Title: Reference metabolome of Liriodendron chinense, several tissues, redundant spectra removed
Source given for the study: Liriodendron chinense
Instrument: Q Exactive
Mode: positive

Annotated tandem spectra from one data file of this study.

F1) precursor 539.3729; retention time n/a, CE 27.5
(67.0550, 41) C5H7+,(69.0708, 25) C5H9+,(79.0550, 28) C6H7+,(81.0705, 89) C6H9+,(91.0548, 48) C7H7+,(93.0703, 55) C7H9+,(95.0860, 72) C7H11+,(105.0703, 100) C8H9+,(107.0858, 82) C8H11+,(109.1015, 41) C8H13+,(119.0859, 77) C9H11+,(121.1014, 43) C9H13+,(131.0856, 53) C10H11+,(133.1012, 52) C10H13+,(143.0856, 35) C11H11+,(145.1011, 92) C11H13+,(147.1170, 44) C11H15+,(157.1012, 69) C12H13+,(159.1168, 95) C12H15+,(161.1325, 33) C12H17+,(169.1017, 25) C13H13+,(171.1166, 37) C13H15+,(173.1325, 32) C13H17+,(183.1168, 29) C14H15+,(185.1321, 30) C14H17+,(197.1328, 40) C15H17+,(199.1481, 46) C15H19+,(201.1637, 79) C15H21+,(213.1642, 26) C16H21+,(215.1431, 28),(215.1795, 26) C16H23+,(217.1588, 27),(233.1538, 29),(401.3200, 45),(461.3410, 43),(479.3526, 24)
-> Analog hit: Alisol F 24-acetate | CC(=O)OC(C1CC(C)C2=C3CC(O)C4C5(C)CCC(=O)C(C)(C)C5CCC4(C)C3(C)CC2O1)C(C)(C)O | [M+H-H2O]+ | delta +26.0157 | +C2H2. Ion formula C34H51O5+. The scaffold is a hypothesis.

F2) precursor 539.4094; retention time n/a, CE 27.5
(55.0551, 39) C4H7+,(67.0550, 61) C5H7+,(69.0706, 37) C5H9+,(79.0549, 48) C6H7+,(81.0705, 91) C6H9+,(91.0548, 41) C7H7+,(93.0704, 76) C7H9+,(95.0860, 77) C7H11+,(105.0703, 64) C8H9+,(107.0858, 70) C8H11+,(109.1014, 40) C8H13+,(119.0857, 56) C9H11+,(121.1014, 38) C9H13+,(123.1169, 16) C9H15+,(131.0855, 46) C10H11+,(133.1012, 41) C10H13+,(135.1168, 28) C10H15+,(143.0853, 34) C11H11+,(145.1012, 48) C11H13+,(147.1167, 35) C11H15+,(157.1012, 32) C12H13+,(159.1169, 45) C12H15+,(161.1327, 20) C12H17+,(169.1010, 26) C13H13+,(171.1169, 22) C13H15+,(173.1324, 22) C13H17+,(183.1168, 20) C14H15+,(185.1323, 22) C14H17+,(187.1482, 20) C14H19+,(197.1325, 29) C15H17+,(199.1485, 17) C15H19+,(201.1640, 18) C15H21+,(225.1636, 16) C17H21+,(277.2177, 21),(479.3879, 100) C33H51O2+,(539.4106, 42) C35H55O4+ precursor
-> Composition C35H55O4+; not identified further. Class: Prenol lipids.

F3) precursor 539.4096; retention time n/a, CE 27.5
(55.0552, 31) C4H7+,(67.0550, 62) C5H7+,(69.0706, 32) C5H9+,(79.0549, 44) C6H7+,(81.0706, 76) C6H9+,(91.0548, 31) C7H7+,(93.0704, 73) C7H9+,(95.0860, 78) C7H11+,(105.0703, 48) C8H9+,(107.0859, 59) C8H11+,(109.1015, 37) C8H13+,(117.0705, 17) C9H9+,(119.0859, 51) C9H11+,(121.1011, 32) C9H13+,(131.0857, 42) C10H11+,(133.1013, 41) C10H13+,(135.1171, 25) C10H15+,(143.0853, 29) C11H11+,(145.1013, 53) C11H13+,(147.1169, 31) C11H15+,(155.0859, 18) C12H11+,(157.1009, 27) C12H13+,(159.1171, 42) C12H15+,(161.1332, 24) C12H17+,(169.1015, 18) C13H13+,(171.1167, 30) C13H15+,(173.1322, 20) C13H17+,(183.1179, 21) C14H15+,(185.1329, 21) C14H17+,(187.1483, 18) C14H19+,(197.1324, 21) C15H17+,(199.1484, 19) C15H19+,(201.1646, 23) C15H21+,(277.2170, 32) C18H29O2+,(479.3888, 100) C33H51O2+,(539.4113, 54) C35H55O4+ precursor
-> Composition C35H55O4+; not identified further. Class: Prenol lipids.

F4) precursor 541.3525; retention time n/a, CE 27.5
(55.0551, 21) C4H7+,(67.0551, 26) C5H7+,(69.0707, 9) C5H9+,(79.0549, 19) C6H7+,(81.0706, 19) C6H9+,(83.0861, 10) C6H11+,(91.0548, 18) C7H7+,(93.0704, 16) C7H9+,(95.0495, 7) C6H7O+,(95.0861, 10) C7H11+,(97.1018, 12) C7H13+,(105.0703, 14) C8H9+,(107.0860, 10) C8H11+,(109.1015, 7) C8H13+,(117.0702, 9) C9H9+,(119.0857, 11) C9H11+,(125.0964, 8) C8H13O+,(129.0701, 11) C10H9+,(131.0857, 13) C10H11+,(133.1013, 8) C10H13+,(143.0857, 15) C11H11+,(145.1013, 9) C11H13+,(155.0855, 7) C12H11+,(157.1015, 12) C12H13+,(159.1174, 6) C12H15+,(169.1013, 10) C13H13+,(171.1170, 9) C13H15+,(183.1169, 9) C14H15+,(185.1326, 9) C14H17+,(227.1274, 6) C12H19O4+,(297.2207, 9) C21H29O+,(431.2937, 7) C30H39O2+,(449.3053, 12) C30H41O3+,(467.3159, 8) C30H43O4+,(523.3422, 15) C33H47O5+,(541.3527, 100) C33H49O6+ precursor
-> Composition C33H49O6+; not identified further.

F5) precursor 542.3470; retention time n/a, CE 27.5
(55.0551, 29) C4H7+,(67.0550, 63) C5H7+,(69.0706, 22) C5H9+,(79.0549, 59) C6H7+,(81.0341, 22),(81.0705, 78) C6H9+,(91.0547, 64) C7H7+,(93.0703, 67) C7H9+,(95.0496, 21) C6H7O+,(95.0860, 67) C7H11+,(105.0703, 100) C8H9+,(107.0858, 69) C8H11+,(109.0653, 16) C7H9O+,(109.1015, 22) C8H13+,(117.0700, 29) C9H9+,(119.0855, 51) C9H11+,(121.1016, 31) C9H13+,(129.0699, 19) C10H9+,(131.0855, 68) C10H11+,(133.1010, 43) C10H13+,(135.1168, 30) C10H15+,(143.0854, 44) C11H11+,(145.1011, 84) C11H13+,(147.1166, 21) C11H15+,(157.1013, 25) C12H13+,(159.1169, 58) C12H15+,(161.1327, 26) C12H17+,(163.1118, 82),(168.0935, 24),(173.1324, 24) C13H17+,(183.1170, 47) C14H15+,(201.1275, 20),(201.1636, 96),(219.1743, 90),(229.1226, 56),(247.1330, 39)
-> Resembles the [M+NH4]+ spectrum of [(2E,6Z,10Z)-7,11-bis(acetyloxymethyl)-3,15-dimethylhexadeca-2,6,10,14-tetraenyl] acetate (CC(=O)OCC=C(C)CCC=C(CCC=C(CCC=C(C)C)COC(C)=O)COC(C)=O, m/z 466.3163); the precursor differs by +C6H4. That gives C32H44O6 ([M+NH4]+). Treat the relationship as a lead only.

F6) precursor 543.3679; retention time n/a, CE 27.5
(55.0551, 14) C4H7+,(67.0550, 21) C5H7+,(69.0707, 8) C5H9+,(79.0549, 16) C6H7+,(81.0706, 17) C6H9+,(83.0861, 7) C6H11+,(91.0547, 13) C7H7+,(93.0704, 12) C7H9+,(95.0497, 5) C6H7O+,(95.0860, 9) C7H11+,(97.1016, 8) C7H13+,(105.0702, 13) C8H9+,(107.0858, 9) C8H11+,(109.1015, 7) C8H13+,(117.0701, 11) C9H9+,(119.0858, 11) C9H11+,(121.1013, 5) C9H13+,(125.0965, 5) C8H13O+,(129.0700, 7) C10H9+,(131.0856, 14) C10H11+,(133.1015, 6) C10H13+,(143.0857, 8) C11H11+,(145.1010, 11) C11H13+,(155.0854, 5) C12H11+,(157.1012, 8) C12H13+,(159.1171, 8) C12H15+,(169.1012, 5) C13H13+,(171.1166, 7) C13H15+,(173.1322, 4) C13H17+,(183.1169, 5) C14H15+,(185.1324, 5) C14H17+,(433.3102, 7) C30H41O2+,(451.3211, 8) C30H43O3+,(469.3339, 6),(525.3578, 17) C33H49O5+,(543.3680, 100) C33H51O6+ precursor
-> Composition C33H51O6+; not identified further.

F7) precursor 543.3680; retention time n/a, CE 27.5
(55.0551, 16) C4H7+,(67.0551, 25) C5H7+,(69.0707, 8) C5H9+,(79.0549, 18) C6H7+,(81.0343, 8) C5H5O+,(81.0706, 20) C6H9+,(83.0862, 8) C6H11+,(91.0547, 21) C7H7+,(93.0704, 13) C7H9+,(95.0495, 7) C6H7O+,(95.0860, 14) C7H11+,(97.1019, 5) C7H13+,(105.0703, 16) C8H9+,(107.0859, 11) C8H11+,(109.1016, 9) C8H13+,(117.0702, 11) C9H9+,(119.0857, 11) C9H11+,(121.1012, 5) C9H13+,(125.0963, 5) C8H13O+,(129.0701, 9) C10H9+,(131.0857, 14) C10H11+,(133.1013, 8) C10H13+,(143.0853, 8) C11H11+,(145.1012, 12) C11H13+,(147.1171, 6) C11H15+,(155.0857, 5) C12H11+,(157.1015, 8) C12H13+,(159.1168, 9) C12H15+,(169.1012, 7) C13H13+,(171.1165, 7) C13H15+,(173.1315, 5),(185.1328, 6) C14H17+,(433.3098, 7) C30H41O2+,(451.3218, 9) C30H43O3+,(525.3583, 17) C33H49O5+,(543.3685, 100) C33H51O6+ precursor
-> Composition C33H51O6+; not identified further.

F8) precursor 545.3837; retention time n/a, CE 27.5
(55.0551, 45) C4H7+,(67.0550, 76) C5H7+,(69.0706, 26) C5H9+,(79.0549, 57) C6H7+,(81.0341, 25) C5H5O+,(81.0705, 75) C6H9+,(83.0862, 28) C6H11+,(91.0548, 54) C7H7+,(93.0704, 53) C7H9+,(95.0496, 24) C6H7O+,(95.0860, 50) C7H11+,(97.1016, 23) C7H13+,(105.0703, 49) C8H9+,(107.0858, 34) C8H11+,(109.1016, 22) C8H13+,(117.0701, 23) C9H9+,(119.0859, 32) C9H11+,(121.1013, 23) C9H13+,(125.0961, 15) C8H13O+,(129.0700, 17) C10H9+,(131.0857, 36) C10H11+,(133.1012, 30) C10H13+,(135.1167, 18) C10H15+,(143.0855, 16) C11H11+,(145.1013, 27) C11H13+,(147.1166, 19) C11H15+,(157.1014, 18) C12H13+,(159.1169, 17) C12H15+,(261.2218, 15) C18H29O+,(267.1588, 28) C15H23O4+,(301.2520, 15) C21H33O+,(335.2588, 19) C21H35O3+,(435.3264, 18) C30H43O2+,(453.3349, 24),(527.3732, 77) C33H51O5+,(545.3829, 100) C33H53O6+ precursor
-> Composition C33H53O6+; not identified further.

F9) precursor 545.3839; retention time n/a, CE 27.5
(55.0551, 31) C4H7+,(57.0343, 12) C3H5O+,(67.0550, 71) C5H7+,(69.0706, 22) C5H9+,(79.0549, 66) C6H7+,(81.0342, 39) C5H5O+,(81.0705, 75) C6H9+,(83.0861, 24) C6H11+,(85.0291, 19) C4H5O2+,(91.0548, 60) C7H7+,(93.0704, 59) C7H9+,(95.0496, 26) C6H7O+,(95.0860, 45) C7H11+,(97.0654, 12) C6H9O+,(97.1017, 11) C7H13+,(105.0703, 41) C8H9+,(107.0859, 37) C8H11+,(109.1015, 25) C8H13+,(111.0806, 13) C7H11O+,(117.0702, 14) C9H9+,(119.0858, 33) C9H11+,(121.1013, 28) C9H13+,(131.0857, 25) C10H11+,(133.1012, 22) C10H13+,(135.1171, 16) C10H15+,(145.1011, 16) C11H13+,(147.1167, 17) C11H15+,(157.1013, 12) C12H13+,(159.1170, 13) C12H15+,(193.0498, 11) C10H9O4+,(193.1222, 39) C12H17O2+,(211.1327, 33) C12H19O3+,(291.1229, 18) C16H19O5+,(453.3368, 12) C30H45O3+,(527.3715, 31),(545.3835, 100) C33H53O6+ precursor
-> Composition C33H53O6+; not identified further.

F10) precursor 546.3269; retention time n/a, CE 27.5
(55.0550, 38) C4H7+,(57.0343, 36) C3H5O+,(67.0551, 67) C5H7+,(69.0705, 23) C5H9+,(71.0498, 18) C4H7O+,(79.0549, 57) C6H7+,(81.0341, 100) C5H5O+,(81.0705, 64) C6H9+,(83.0497, 40) C5H7O+,(83.0861, 38) C6H11+,(85.0289, 29) C4H5O2+,(91.0548, 69) C7H7+,(93.0704, 41) C7H9+,(95.0496, 52) C6H7O+,(95.0861, 33) C7H11+,(97.1016, 22) C7H13+,(105.0702, 41) C8H9+,(107.0495, 19) C7H7O+,(107.0857, 25) C8H11+,(109.1015, 19) C8H13+,(111.0807, 19) C7H11O+,(119.0858, 30) C9H11+,(121.1012, 25) C9H13+,(125.0962, 23) C8H13O+,(129.0545, 27) C6H9O3+,(131.0855, 26) C10H11+,(147.1167, 21) C11H15+,(157.1009, 22) C12H13+,(175.1114, 22) C12H15O+,(193.1220, 78) C12H17O2+,(211.1328, 83) C12H19O3+,(267.1585, 18) C15H23O4+,(285.1692, 64) C15H25O5+,(301.1646, 62) C15H25O6+,(405.2976, 28),(511.2887, 34)
-> Likely formula C27H44O10 ([M+NH4]+, ion C27H48NO10+).

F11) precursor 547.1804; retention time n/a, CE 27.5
(67.0551, 6) C5H7+,(79.0549, 11) C6H7+,(91.0547, 5) C7H7+,(95.0498, 11) C6H7O+,(97.0653, 42) C6H9O+,(103.0547, 7) C8H7+,(105.0703, 32) C8H9+,(115.0547, 8) C9H7+,(119.0494, 5) C8H7O+,(131.0489, 6) C9H7O+,(133.0285, 4) C8H5O2+,(133.0650, 21) C9H9O+,(137.0592, 5) C8H9O2+,(147.0441, 7) C9H7O2+,(151.0754, 5) C9H11O2+,(161.0597, 11) C10H9O2+,(163.0392, 14) C9H7O3+,(165.0551, 5) C9H9O3+,(167.0704, 12) C9H11O3+,(177.0546, 5) C10H9O3+,(178.0620, 5),(179.0704, 9) C10H11O3+,(181.0499, 5) C9H9O4+,(187.0393, 10) C11H7O3+,(193.0860, 42) C11H13O3+,(194.0938, 100) C11H14O3+•,(201.0550, 13) C12H9O3+,(213.0909, 6) C14H13O2+,(259.0981, 7),(276.0775, 9),(277.0865, 5) C18H13O3+,(309.1484, 5) C20H21O3+,(337.1070, 22) C20H17O5+,(355.1169, 72) C20H19O6+,(355.1551, 21) C21H23O5+,(373.1642, 9) C21H25O6+
-> Likely formula C27H30O12 ([M+H]+, ion C27H31O12+).

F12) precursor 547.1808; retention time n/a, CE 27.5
(55.0186, 3),(79.0548, 5) C6H7+,(91.0545, 4),(95.0499, 4) C6H7O+,(97.0653, 13) C6H9O+,(103.0547, 5) C8H7+,(105.0703, 26) C8H9+,(115.0546, 6) C9H7+,(118.0416, 3),(119.0493, 4) C8H7O+,(131.0492, 6) C9H7O+,(133.0287, 3),(133.0648, 20) C9H9O+,(137.0596, 4),(145.0645, 4) C10H9O+,(147.0442, 6) C9H7O2+,(151.0752, 4) C9H11O2+,(161.0598, 9) C10H9O2+,(163.0392, 9) C9H7O3+,(165.0546, 3),(167.0705, 15) C9H11O3+,(173.0598, 5) C11H9O2+,(178.0627, 6),(179.0699, 10) C10H11O3+,(181.0493, 5) C9H9O4+,(187.0389, 13) C11H7O3+,(188.0470, 5),(193.0861, 42) C11H13O3+,(194.0938, 100) C11H14O3+•,(201.0546, 15) C12H9O3+,(277.0844, 3),(280.0728, 11) C17H12O4+•,(295.0965, 6) C18H15O4+,(337.1064, 3),(355.1171, 71) C20H19O6+,(355.1543, 7) C21H23O5+
-> Likely formula C27H30O12 ([M+H]+, ion C27H31O12+).

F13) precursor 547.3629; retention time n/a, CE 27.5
(55.0550, 16) C4H7+,(57.0343, 12) C3H5O+,(67.0550, 67) C5H7+,(69.0706, 17) C5H9+,(71.0499, 9) C4H7O+,(79.0549, 39) C6H7+,(81.0705, 61) C6H9+,(83.0498, 11) C5H7O+,(91.0547, 75) C7H7+,(93.0704, 46) C7H9+,(95.0497, 9) C6H7O+,(95.0860, 23) C7H11+,(105.0703, 76) C8H9+,(107.0858, 48) C8H11+,(109.1014, 65) C8H13+,(117.0700, 11) C9H9+,(119.0857, 37) C9H11+,(121.1013, 15) C9H13+,(123.1170, 13) C9H15+,(131.0856, 17) C10H11+,(133.1012, 100) C10H13+,(135.1169, 15) C10H15+,(145.1013, 17) C11H13+,(147.1167, 32) C11H15+,(151.1117, 42) C10H15O+,(159.1169, 15) C12H15+,(161.1325, 30) C12H17+,(169.1219, 10) C10H17O2+,(173.1323, 11) C13H17+,(175.1481, 13) C13H19+,(241.1947, 33) C18H25+,(253.1433, 74) C14H21O4+,(259.2054, 61) C18H27O+,(271.1538, 56) C14H23O5+,(333.2421, 33) C21H33O3+,(529.3516, 21) C32H49O6+
-> Composition C32H51O7+; not identified further.

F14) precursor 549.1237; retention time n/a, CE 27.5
(53.0394, 1),(55.0186, 1),(69.0342, 5),(73.0292, 1),(81.0341, 6),(85.0290, 8) C4H5O2+,(87.0082, 3),(97.0288, 3) C5H5O2+,(99.0445, 2) C5H7O2+,(105.0186, 2) C3H5O4+,(107.0495, 1),(109.0287, 4) C6H5O2+,(121.0286, 2),(127.0390, 6) C6H7O3+,(145.0495, 2) C6H9O4+,(159.0288, 3) C6H7O5+,(167.0339, 2),(258.0522, 5),(286.0470, 4),(301.0703, 100) C16H13O6+,(302.0741, 1)
-> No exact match. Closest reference: Luteolin 7-O-(6''-malonylglucoside), O=C(O)CC(=O)OCC1OC(Oc2cc(O)c3c(=O)cc(-c4ccc(O)c(O)c4)oc3c2)C(O)C(O)C1O ([M+H]+ 535.1082), shifted by +14.0157 (+CH2). That gives C25H24O14 ([M+H]+). Probably one more CH2 (methylated form or homolog); the site is not known. The scaffold is a hypothesis.

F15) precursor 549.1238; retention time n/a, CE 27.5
(69.0342, 4) C4H5O+,(81.0341, 3),(85.0289, 5) C4H5O2+,(87.0082, 2),(97.0288, 6) C5H5O2+,(99.0443, 1),(103.0547, 1),(105.0184, 1),(107.0494, 1),(121.0285, 2),(127.0391, 4),(131.0493, 2),(137.0598, 4),(145.0495, 1),(147.0437, 1),(151.0383, 2),(167.0341, 3),(179.0339, 1),(227.0707, 1),(258.0524, 7),(286.0472, 5),(301.0705, 100) C16H13O6+,(302.0733, 2),(517.1851, 4)
-> Likely formula C25H24O14 ([M+H]+, ion C25H25O14+). Class: Flavonoids.
Chance of each structure for C25H24O14 [M+H]+: 12% COc1cc(O)c2c(=O)c(OC3OC(COC(=O)CC(=O)O)C(O)C(O)C3O)c(-c3ccc(O)cc3)oc2c1 (in silico) | 88% something else

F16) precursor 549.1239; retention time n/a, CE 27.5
(53.0394, 1),(55.0187, 1),(69.0342, 5),(73.0291, 1),(81.0341, 6),(85.0290, 8) C4H5O2+,(87.0082, 4),(97.0289, 3) C5H5O2+,(99.0445, 2) C5H7O2+,(105.0186, 2) C3H5O4+,(107.0495, 1),(109.0287, 5) C6H5O2+,(121.0285, 2),(127.0391, 5) C6H7O3+,(145.0496, 2) C6H9O4+,(159.0288, 3) C6H7O5+,(167.0340, 3),(179.0340, 1),(258.0523, 6),(286.0470, 5),(301.0704, 100) C16H13O6+,(302.0739, 2)
-> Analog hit: Luteolin 7-O-(6''-malonylglucoside) | O=C(O)CC(=O)OCC1OC(Oc2cc(O)c3c(=O)cc(-c4ccc(O)c(O)c4)oc3c2)C(O)C(O)C1O | [M+H]+ | delta +14.0157 | +CH2. Formula C25H24O14, [M+H]+. The formula is firmer than the structure.

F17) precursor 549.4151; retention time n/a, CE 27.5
(55.0551, 33) C4H7+,(57.0342, 7) C3H5O+,(57.0707, 7) C4H9+,(67.0550, 55) C5H7+,(69.0706, 35) C5H9+,(79.0549, 31) C6H7+,(81.0341, 39) C5H5O+,(81.0705, 52) C6H9+,(83.0498, 7) C5H7O+,(83.0862, 31) C6H11+,(85.0290, 18) C4H5O2+,(91.0547, 26) C7H7+,(93.0704, 25) C7H9+,(95.0498, 19) C6H7O+,(95.0860, 42) C7H11+,(97.1018, 18) C7H13+,(105.0703, 18) C8H9+,(107.0860, 19) C8H11+,(109.1015, 25) C8H13+,(111.0808, 9) C7H11O+,(119.0859, 16) C9H11+,(121.1013, 17) C9H13+,(129.0698, 8) C10H9+,(131.0860, 9) C10H11+,(133.1014, 13) C10H13+,(135.1164, 10) C10H15+,(147.1168, 10) C11H15+,(157.1018, 9) C12H13+,(175.1121, 12) C12H15O+,(193.1225, 44) C12H17O2+,(211.1327, 44) C12H19O3+,(253.1440, 7) C14H21O4+,(265.2536, 6) C18H33O+,(267.1599, 6) C15H23O4+,(531.4021, 7),(549.4148, 100) C33H57O6+ precursor
-> Composition C33H57O6+; not identified further. Class: Glycerolipids.

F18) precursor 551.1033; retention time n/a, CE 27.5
(53.0394, 2) C4H5+,(55.0187, 2) C3H3O+,(57.0343, 1) C3H5O+,(68.9979, 1) C3HO2+,(69.0343, 7) C4H5O+,(73.0293, 1) C3H5O2+,(81.0342, 8) C5H5O+,(85.0290, 11) C4H5O2+,(87.0083, 5) C3H3O3+,(97.0290, 4) C5H5O2+,(99.0445, 2) C5H7O2+,(105.0187, 3) C3H5O4+,(109.0288, 7) C6H5O2+,(117.0182, 1) C4H5O4+,(121.0285, 1) C7H5O2+,(127.0392, 10) C6H7O3+,(137.0234, 3) C7H5O3+,(145.0497, 3) C6H9O4+,(153.0182, 3) C7H5O4+,(159.0289, 4) C6H7O5+,(165.0184, 2) C8H5O4+,(201.0550, 2) C12H9O3+,(229.0495, 4) C13H9O4+,(231.0497, 1) C9H11O7+,(257.0444, 3) C14H9O5+,(285.0389, 1) C15H9O6+,(303.0498, 100) C15H11O7+,(304.0530, 1)
-> Putatively Quercetin 3-O-malonylglucoside (C24H22O15, [M+H]+): O=C(O)CC(=O)OCC1OC(Oc2c(-c3ccc(O)c(O)c3)oc3cc(O)cc(O)c3c2=O)C(O)C(O)C1O Regioisomers cannot be ruled out by MS2. Compound class: Flavonoids.
